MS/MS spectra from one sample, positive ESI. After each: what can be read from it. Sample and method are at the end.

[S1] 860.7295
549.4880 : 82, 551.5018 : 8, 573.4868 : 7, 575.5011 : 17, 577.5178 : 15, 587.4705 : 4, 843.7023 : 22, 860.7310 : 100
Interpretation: C53H98NO7+; most likely C53H94O7 as [M+NH4]+. No structure assigned. RT = 9.8 min

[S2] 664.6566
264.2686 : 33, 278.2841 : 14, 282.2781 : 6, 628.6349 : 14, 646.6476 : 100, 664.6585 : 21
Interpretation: Level 3: Cer 43:1;O2 | C43H85NO3 | [M+H]+. Only the total of carbons and double bonds is known. RT = 9.2 min

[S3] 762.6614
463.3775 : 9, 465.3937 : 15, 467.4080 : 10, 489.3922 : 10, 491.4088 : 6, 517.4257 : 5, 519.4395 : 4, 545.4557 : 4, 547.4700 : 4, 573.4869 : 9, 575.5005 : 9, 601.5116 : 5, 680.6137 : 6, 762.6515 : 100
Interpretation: The ion is best explained as C47H88NO6+. RT = 9.4 min

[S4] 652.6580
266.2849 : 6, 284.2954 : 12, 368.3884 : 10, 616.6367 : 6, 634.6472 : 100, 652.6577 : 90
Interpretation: C42H85NO3, seen as [M+H]+: Cer 42:0;O2. RT = 9.1 min

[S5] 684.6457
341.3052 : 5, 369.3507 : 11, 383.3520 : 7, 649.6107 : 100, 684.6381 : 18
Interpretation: Tentative composition C42H86NO5+. RT = 9.5 min

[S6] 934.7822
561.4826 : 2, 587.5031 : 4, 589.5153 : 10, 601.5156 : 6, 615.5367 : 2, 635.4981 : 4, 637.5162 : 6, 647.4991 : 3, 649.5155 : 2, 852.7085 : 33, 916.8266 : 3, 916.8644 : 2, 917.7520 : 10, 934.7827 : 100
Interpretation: Ion formula C60H104NO6+; adduct and structure open. RT = 10.2 min

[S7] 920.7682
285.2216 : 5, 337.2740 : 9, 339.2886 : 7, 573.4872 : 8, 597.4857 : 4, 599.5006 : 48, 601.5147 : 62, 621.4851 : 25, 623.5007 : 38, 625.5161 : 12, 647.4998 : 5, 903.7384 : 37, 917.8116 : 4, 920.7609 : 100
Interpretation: Precursor ion composition C59H102NO6+; no structure assigned. RT = 10.1 min

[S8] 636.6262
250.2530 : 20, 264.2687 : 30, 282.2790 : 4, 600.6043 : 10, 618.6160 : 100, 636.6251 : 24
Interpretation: Ion formula C41H82NO3+; adduct and structure open. RT = 8.8 min

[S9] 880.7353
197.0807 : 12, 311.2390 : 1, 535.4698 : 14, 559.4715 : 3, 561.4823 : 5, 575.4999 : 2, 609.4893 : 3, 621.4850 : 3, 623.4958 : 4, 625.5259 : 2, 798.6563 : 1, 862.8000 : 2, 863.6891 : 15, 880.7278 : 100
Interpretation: The ion is best explained as C56H98NO6+. RT = 10.0 min

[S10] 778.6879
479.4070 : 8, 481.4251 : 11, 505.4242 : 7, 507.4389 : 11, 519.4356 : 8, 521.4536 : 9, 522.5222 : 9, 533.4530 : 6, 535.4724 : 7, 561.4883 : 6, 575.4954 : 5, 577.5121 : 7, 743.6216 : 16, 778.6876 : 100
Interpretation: Formula only (level 4): ion C48H92NO6+; adduct uncertain. RT = 9.8 min

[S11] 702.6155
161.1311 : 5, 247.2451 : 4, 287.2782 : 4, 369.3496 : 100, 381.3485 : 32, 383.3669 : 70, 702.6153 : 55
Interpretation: [M+NH4]+ of CE 21:5, C48H76O2 (rule-based lipid annotation). Double-bond position and branching are not determined. RT = 10.6 min

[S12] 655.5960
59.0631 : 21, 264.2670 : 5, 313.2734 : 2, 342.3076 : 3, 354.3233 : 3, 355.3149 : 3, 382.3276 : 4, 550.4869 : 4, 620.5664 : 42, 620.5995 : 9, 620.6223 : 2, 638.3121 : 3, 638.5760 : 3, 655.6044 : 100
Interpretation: Ion formula C39H79N2O5+; adduct and structure open. Another ion of the same compound would help confirm this. RT = 8.8 min

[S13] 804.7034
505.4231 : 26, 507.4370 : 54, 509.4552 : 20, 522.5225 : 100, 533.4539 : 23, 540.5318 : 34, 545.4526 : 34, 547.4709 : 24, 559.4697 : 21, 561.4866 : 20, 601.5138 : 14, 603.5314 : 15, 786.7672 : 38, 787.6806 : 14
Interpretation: Ion formula C50H94NO6+; adduct and structure open. RT = 9.8 min

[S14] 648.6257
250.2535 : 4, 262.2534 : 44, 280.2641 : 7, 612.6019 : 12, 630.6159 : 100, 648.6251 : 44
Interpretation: C42H82NO3+; most likely C42H81NO3 as [M+H]+. No structure assigned. RT = 8.7 min

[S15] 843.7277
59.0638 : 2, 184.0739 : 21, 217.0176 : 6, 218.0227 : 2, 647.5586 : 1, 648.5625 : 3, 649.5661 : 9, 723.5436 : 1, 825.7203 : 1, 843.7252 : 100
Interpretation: SM 44:1;O2, C49H99N2O6P, [M+H]+; sphingomyelin by its class-specific fragments. RT = 8.8 min

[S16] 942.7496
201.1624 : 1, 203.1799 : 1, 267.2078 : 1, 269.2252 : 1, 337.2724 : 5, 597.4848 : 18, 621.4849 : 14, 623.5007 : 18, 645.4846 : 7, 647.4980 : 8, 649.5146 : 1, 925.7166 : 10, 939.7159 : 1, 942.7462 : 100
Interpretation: Level 4: C61H100NO6+. RT = 9.8 min

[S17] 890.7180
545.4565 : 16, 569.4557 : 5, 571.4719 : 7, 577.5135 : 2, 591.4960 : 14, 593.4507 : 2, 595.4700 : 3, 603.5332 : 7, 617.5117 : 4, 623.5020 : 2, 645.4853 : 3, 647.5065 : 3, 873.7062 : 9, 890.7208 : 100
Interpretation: Tentative composition C57H96NO6+. RT = 9.7 min

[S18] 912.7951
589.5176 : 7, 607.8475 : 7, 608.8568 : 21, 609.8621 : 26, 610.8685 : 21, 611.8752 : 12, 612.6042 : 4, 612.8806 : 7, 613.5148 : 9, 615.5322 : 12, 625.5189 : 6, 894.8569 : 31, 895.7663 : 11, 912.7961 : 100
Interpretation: Precursor ion composition C58H106NO6+; no structure assigned. RT = 10.4 min

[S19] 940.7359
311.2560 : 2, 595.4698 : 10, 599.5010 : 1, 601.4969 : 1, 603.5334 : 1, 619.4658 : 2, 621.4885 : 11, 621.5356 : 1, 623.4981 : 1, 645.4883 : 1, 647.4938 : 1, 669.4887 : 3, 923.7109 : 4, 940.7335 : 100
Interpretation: [M+NH4]+ of TG 58:12, C61H94O6 (rule-based lipid annotation). RT = 9.7 min

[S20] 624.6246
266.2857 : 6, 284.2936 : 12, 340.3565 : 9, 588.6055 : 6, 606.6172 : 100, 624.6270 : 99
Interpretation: Lipid Cer 40:0;O2 (C40H81NO3, [M+H]+), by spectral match. Sum composition; the individual chains are not resolved. RT = 8.7 min

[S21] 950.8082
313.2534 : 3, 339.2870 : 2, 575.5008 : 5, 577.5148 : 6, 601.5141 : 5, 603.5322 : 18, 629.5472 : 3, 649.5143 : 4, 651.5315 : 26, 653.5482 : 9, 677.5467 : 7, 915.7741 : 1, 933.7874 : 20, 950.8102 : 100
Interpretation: Level 3: C61H104O6 | [M+NH4]+ | TG 58:7 or isomer. RT = 10.5 min

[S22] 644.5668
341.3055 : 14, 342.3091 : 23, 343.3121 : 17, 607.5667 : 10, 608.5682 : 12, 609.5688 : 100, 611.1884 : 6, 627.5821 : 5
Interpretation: Unknown. RT = 9.0 min

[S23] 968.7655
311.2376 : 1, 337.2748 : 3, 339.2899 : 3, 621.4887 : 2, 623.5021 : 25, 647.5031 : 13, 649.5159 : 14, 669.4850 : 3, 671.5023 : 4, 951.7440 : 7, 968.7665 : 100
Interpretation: triacylglycerol; TG 60:12; C63H98O6; [M+NH4]+. Only the total of carbons and double bonds is known. RT = 9.9 min

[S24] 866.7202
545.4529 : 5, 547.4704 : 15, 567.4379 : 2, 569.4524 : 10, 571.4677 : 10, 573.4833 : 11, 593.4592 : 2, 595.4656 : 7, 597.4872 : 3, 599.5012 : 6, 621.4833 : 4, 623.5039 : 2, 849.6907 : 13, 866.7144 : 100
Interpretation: Level 4: C55H96NO6+. RT = 9.7 min

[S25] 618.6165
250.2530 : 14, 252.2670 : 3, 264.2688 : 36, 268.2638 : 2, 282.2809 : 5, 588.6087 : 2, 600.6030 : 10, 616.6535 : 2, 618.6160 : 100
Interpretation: Ion formula C41H80NO2+; adduct and structure open. RT = 8.8 min

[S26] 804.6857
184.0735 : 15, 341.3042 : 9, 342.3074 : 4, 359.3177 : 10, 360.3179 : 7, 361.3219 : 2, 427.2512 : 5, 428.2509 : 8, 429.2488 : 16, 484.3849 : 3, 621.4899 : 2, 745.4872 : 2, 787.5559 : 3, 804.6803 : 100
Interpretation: [M+H]+ of PC O-38:0, C46H94NO7P (rule-based lipid annotation). RT = 8.8 min

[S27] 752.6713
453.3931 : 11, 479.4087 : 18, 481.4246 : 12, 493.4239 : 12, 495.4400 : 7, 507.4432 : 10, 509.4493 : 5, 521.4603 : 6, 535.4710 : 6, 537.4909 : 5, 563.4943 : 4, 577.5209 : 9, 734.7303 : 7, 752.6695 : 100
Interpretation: Precursor ion composition C46H90NO6+; no structure assigned. RT = 9.8 min

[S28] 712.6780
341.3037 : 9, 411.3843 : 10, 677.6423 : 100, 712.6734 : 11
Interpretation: C44H90NO5+; most likely C44H86O5 as [M+NH4]+. No structure assigned. RT = 9.8 min

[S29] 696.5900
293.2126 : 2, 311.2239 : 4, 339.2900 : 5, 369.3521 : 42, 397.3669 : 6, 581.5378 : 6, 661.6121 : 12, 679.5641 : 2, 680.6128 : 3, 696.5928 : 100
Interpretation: C45H78NO4+; most likely C45H74O4 as [M+NH4]+. No structure assigned. RT = 9.3 min

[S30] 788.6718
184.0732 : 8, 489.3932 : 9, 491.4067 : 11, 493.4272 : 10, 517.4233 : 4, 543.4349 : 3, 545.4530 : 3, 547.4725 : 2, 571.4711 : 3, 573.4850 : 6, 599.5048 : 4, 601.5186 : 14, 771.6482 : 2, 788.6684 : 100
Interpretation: Level 3: TG 46:4 | C49H86O6 | [M+NH4]+. Sum composition; the individual chains are not resolved. RT = 9.5 min

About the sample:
Sample origin: Homo sapiens
Clinical group: healthy control
Method: positive mode QTOF
Material: fasted plasma
Study: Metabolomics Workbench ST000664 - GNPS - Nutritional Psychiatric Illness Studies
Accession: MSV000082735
